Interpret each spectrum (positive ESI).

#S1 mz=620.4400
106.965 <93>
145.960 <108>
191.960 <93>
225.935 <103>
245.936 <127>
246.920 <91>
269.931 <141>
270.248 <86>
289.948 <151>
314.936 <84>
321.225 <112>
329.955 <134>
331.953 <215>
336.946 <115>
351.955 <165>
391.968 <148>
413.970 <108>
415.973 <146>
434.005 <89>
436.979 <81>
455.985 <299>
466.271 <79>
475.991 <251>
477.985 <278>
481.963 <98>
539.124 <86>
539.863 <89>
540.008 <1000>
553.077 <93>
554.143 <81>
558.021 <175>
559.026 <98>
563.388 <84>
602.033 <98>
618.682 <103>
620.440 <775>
Unassigned. RT 303 s.

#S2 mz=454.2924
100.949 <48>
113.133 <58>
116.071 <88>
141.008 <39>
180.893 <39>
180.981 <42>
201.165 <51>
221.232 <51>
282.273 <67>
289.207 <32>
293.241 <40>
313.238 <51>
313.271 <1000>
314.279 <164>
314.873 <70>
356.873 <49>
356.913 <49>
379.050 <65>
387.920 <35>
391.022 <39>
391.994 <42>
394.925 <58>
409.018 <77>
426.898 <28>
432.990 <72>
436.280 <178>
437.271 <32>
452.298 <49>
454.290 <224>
LPE 16:0, C21H44NO7P, [M+H]+; lysophosphatidylethanolamine by its class-specific fragments. RT 261 s.
Fragment ions: 113.133: C8H17+; 116.071: C5H10NO2+; 201.165: C15H21+; 313.238: C18H33O4+; 313.271: C19H37O3+; 436.280: C21H43NO6P+ (H2O lost); 454.290: precursor

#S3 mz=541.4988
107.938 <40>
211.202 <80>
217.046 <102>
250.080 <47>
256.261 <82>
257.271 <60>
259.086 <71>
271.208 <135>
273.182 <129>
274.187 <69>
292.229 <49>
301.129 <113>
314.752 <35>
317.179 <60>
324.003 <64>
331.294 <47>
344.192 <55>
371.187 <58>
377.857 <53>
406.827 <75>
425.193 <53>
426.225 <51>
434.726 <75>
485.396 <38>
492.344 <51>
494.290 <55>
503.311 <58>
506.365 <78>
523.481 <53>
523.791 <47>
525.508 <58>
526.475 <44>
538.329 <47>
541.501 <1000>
Unassigned. RT 304 s.

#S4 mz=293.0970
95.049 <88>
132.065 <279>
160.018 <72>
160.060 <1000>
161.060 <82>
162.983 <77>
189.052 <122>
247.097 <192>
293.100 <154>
[M+H]+ of C10H16N2O8: EDTA, O=C(O)CN(CCN(CC(=O)O)CC(=O)O)CC(=O)O. Class: Carboxylic acids and derivatives. RT 61 s.
Ranked candidates for C10H16N2O8 [M+H]+: EDTA, O=C(O)CN(CCN(CC(=O)O)CC(=O)O)CC(=O)O: 92%; other: 8%
Fragment ions: 95.049: C6H7O+; 132.065: C5H10NO3+; 160.060: C6H10NO4+; 189.052: C6H9N2O5+; 293.100: precursor

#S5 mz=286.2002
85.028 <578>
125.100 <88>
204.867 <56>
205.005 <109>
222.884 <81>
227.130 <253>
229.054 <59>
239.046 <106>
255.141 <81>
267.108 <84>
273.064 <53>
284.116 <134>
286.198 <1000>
Composition C15H28NO4+; not identified further. RT 173 s.
Fragment ions: 85.028: C4H5O2+; 227.130: C12H19O4+ (C3H9N lost)

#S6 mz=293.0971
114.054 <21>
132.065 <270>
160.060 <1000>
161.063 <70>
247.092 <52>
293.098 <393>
C10H16N2O8, seen as [M+H]+. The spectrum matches EDTA, O=C(O)CN(CCN(CC(=O)O)CC(=O)O)CC(=O)O (MSI level 2). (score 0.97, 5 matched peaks). RT 18 s.
Fragment ions: 114.054: C5H8NO2+; 132.065: C5H10NO3+; 160.060: C6H10NO4+; 247.092: C9H15N2O6+ (CH2O2 lost); 293.098: precursor

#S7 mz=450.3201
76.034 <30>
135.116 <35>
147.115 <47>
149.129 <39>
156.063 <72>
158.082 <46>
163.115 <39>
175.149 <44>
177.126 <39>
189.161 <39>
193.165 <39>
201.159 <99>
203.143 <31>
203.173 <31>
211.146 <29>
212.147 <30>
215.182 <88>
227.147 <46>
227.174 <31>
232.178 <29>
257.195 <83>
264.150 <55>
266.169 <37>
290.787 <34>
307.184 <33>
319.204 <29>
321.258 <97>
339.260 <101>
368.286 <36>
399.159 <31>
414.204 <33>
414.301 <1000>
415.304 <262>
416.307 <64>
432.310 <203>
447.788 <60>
Glycoursodeoxycholic acid, CC(CCC(=O)NCC(=O)O)C1CCC2C3C(O)CC4CC(O)CCC4(C)C3CCC12C or a close isomer (C26H43NO5, [M+H]+). RT 223 s.
Fragment ions: 158.082: C7H12NO3+; 175.149: C13H19+; 215.182: C16H23+; 321.258: C24H33+; 414.301: C26H40NO3+ (2 H2O lost); 432.310: C26H42NO4+ (H2O lost)

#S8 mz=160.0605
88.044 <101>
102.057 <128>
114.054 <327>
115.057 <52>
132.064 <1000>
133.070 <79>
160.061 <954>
Composition C6H10NO4+; not identified further. May be an in-source fragment. RT 21 s.
Fragment ions: 102.057: C4H8NO2+ (C2H2O2 lost); 114.054: C5H8NO2+ (CH2O2 lost); 132.064: C5H10NO3+ (CO lost); 160.061: precursor

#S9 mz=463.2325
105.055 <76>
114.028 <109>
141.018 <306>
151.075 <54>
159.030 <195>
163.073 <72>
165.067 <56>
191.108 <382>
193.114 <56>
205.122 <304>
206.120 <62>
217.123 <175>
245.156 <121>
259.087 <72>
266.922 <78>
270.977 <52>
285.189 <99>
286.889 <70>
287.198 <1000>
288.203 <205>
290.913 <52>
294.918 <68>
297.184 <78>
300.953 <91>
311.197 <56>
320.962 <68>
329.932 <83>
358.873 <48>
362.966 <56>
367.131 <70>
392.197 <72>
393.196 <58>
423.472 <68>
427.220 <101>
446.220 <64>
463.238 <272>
Composition C25H35O8+; not identified further. RT 228 s.
Fragment ions: 105.055: C4H9O3+; 141.018: C6H5O4+; 151.075: C9H11O2+; 159.030: C6H7O5+; 191.108: C12H15O2+; 205.122: C13H17O2+; 217.123: C14H17O2+; 245.156: C16H21O2+; 287.198: C19H27O2+; 297.184: C20H25O2+; 311.197: C21H27O2+

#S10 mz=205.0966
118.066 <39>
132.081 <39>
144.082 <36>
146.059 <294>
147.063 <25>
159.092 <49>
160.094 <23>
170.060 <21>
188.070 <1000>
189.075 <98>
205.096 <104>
[M+H]+, C11H12N2O2, NC(Cc1c[nH]c2ccccc12)C(=O)O, Tryptophan [level 2] The isomer O=C(O)CNCc1c[nH]c2ccccc12 fits about as well. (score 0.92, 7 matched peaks). RT 79 s.
Fragment ions: 118.066: C8H8N+ (C3H5NO2 lost); 132.081: C9H10N+ (C2H3NO2 lost); 144.082: C10H10N+ (CH3NO2 lost); 146.059: C9H8NO+ (C2H5NO lost); 159.092: C10H11N2+ (CH2O2 lost); 170.060: C11H8NO+ (H2O + NH3 lost); 188.070: C11H10NO2+ (NH3 lost); 205.096: precursor

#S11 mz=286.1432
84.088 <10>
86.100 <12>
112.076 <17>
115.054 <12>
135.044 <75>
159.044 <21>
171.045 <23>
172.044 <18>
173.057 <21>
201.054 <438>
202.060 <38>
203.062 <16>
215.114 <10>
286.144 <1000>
Neutral formula C17H19NO3 ([M+H]+); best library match Piperine, SMILES O=C(C=CC=Cc1ccc2c(c1)OCO2)N1CCCCC1. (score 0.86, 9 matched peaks). RT 235 s.
Fragment ions: 112.076: C6H10NO+; 115.054: C9H7+; 135.044: C8H7O2+; 159.044: C10H7O2+; 171.045: C11H7O2+; 201.054: C12H9O3+ (C5H11N lost); 286.144: precursor

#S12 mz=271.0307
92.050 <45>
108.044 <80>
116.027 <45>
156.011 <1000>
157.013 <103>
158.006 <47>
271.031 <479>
Level 2: sulfamethizole | C9H10N4O2S2 | [M+H]+ | Cc1nnc(NS(=O)(=O)c2ccc(N)cc2)s1. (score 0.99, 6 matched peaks). RT 149 s.
Fragment ions: 92.050: C6H6N+; 108.044: C6H6NO+; 116.027: C3H6N3S+; 156.011: C6H6NO2S+; 271.031: precursor

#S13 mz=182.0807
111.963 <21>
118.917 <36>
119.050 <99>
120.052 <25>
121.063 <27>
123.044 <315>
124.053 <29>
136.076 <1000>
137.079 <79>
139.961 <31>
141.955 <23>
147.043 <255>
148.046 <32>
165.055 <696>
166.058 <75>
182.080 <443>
[M+H]+ of Tyrosine (C9H11NO3); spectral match. NC(Cc1ccc(O)cc1)C(=O)O. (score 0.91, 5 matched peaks). RT 23 s.
Fragment ions: 119.050: C8H7O+ (CH5NO2 lost); 121.063: C8H9O+ (CH3NO2 lost); 123.044: C7H7O2+ (C2H5NO lost); 136.076: C8H10NO+ (CH2O2 lost); 147.043: C9H7O2+ (H2O + NH3 lost); 165.055: C9H9O3+ (NH3 lost); 182.080: precursor

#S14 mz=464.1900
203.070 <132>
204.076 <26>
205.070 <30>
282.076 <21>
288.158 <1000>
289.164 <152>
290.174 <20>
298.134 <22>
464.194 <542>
C23H30NO9+; most likely C23H29NO9 as [M+H]+. No structure assigned. Class: Organooxygen compounds. RT 182 s.
Ranked candidates for C23H29NO9 [M+H]+: COc1cc(C=CC=CC(=O)N2CCCCC2)ccc1OC1OC(C(=O)O)C(O)C(O)C1O (in silico): 20%; other: 80%
Fragment ions: 203.070: C12H11O3+; 288.158: C17H22NO3+; 289.164: C14H25O6+; 464.194: precursor

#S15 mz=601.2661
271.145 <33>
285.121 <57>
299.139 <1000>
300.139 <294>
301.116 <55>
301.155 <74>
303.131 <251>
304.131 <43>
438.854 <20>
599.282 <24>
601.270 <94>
Composition C33H37N4O7+; not identified further. RT 217 s.
Fragment ions: 299.139: C17H19N2O3+; 300.139: C21H18NO+; 301.155: C17H21N2O3+; 601.270: precursor

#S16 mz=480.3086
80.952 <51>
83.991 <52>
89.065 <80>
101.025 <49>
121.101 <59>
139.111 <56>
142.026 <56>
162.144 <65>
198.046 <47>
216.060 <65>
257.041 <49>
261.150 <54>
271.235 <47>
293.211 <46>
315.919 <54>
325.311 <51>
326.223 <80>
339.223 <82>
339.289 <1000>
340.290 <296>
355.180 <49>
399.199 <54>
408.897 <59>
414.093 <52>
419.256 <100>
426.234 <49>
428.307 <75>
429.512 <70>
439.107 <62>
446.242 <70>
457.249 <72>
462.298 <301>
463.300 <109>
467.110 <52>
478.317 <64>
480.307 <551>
Lipid: LPE 18:1 (C23H46NO7P, [M+H]+). RT 266 s.
Fragment ions: 101.025: C4H5O3+; 121.101: C9H13+; 139.111: C9H15O+; 142.026: C2H9NO4P+; 261.150: C16H21O3+; 325.311: C21H41O2+; 339.289: C21H39O3+; 419.256: C21H40O6P+ (C2H7NO lost); 462.298: C23H45NO6P+ (H2O lost); 480.307: precursor

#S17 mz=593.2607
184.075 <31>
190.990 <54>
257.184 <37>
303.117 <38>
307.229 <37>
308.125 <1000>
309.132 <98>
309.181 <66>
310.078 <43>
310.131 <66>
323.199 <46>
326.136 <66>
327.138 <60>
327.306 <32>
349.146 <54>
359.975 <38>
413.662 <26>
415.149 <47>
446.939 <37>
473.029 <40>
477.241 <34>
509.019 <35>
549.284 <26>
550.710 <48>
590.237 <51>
Composition C34H38N2NaO6+; not identified further. RT 236 s.
Fragment ions: 310.131: C15H20NO6+; 349.146: C22H21O4+

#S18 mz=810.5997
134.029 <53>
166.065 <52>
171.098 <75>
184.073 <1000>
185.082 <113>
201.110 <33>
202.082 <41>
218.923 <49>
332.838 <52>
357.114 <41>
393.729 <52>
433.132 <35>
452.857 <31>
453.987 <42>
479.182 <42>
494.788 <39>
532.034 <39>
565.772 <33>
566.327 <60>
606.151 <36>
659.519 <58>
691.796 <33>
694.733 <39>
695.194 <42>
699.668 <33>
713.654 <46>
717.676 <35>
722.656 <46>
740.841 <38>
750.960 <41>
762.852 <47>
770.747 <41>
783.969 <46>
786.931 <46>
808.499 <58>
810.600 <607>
Level 3: PC 38:4 | C46H84NO8P | [M+H]+. RT 270 s.
Fragment ions: 166.065: C12H8N+; 184.073: C5H15NO4P+; 185.082: C9H13O4+; 202.082: C5H17NO5P+; 810.600: precursor

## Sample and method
Organism: Homo sapiens
MS platform: maXis
Preparation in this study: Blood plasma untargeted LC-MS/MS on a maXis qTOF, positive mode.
Time: 000 min after dosing
Material: blood plasma
Treatment: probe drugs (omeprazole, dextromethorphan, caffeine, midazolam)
Method: LC-MS/MS positive mode maXis
Clinical group: after antibiotics
Data set: INN - Drug Metabolism Blood
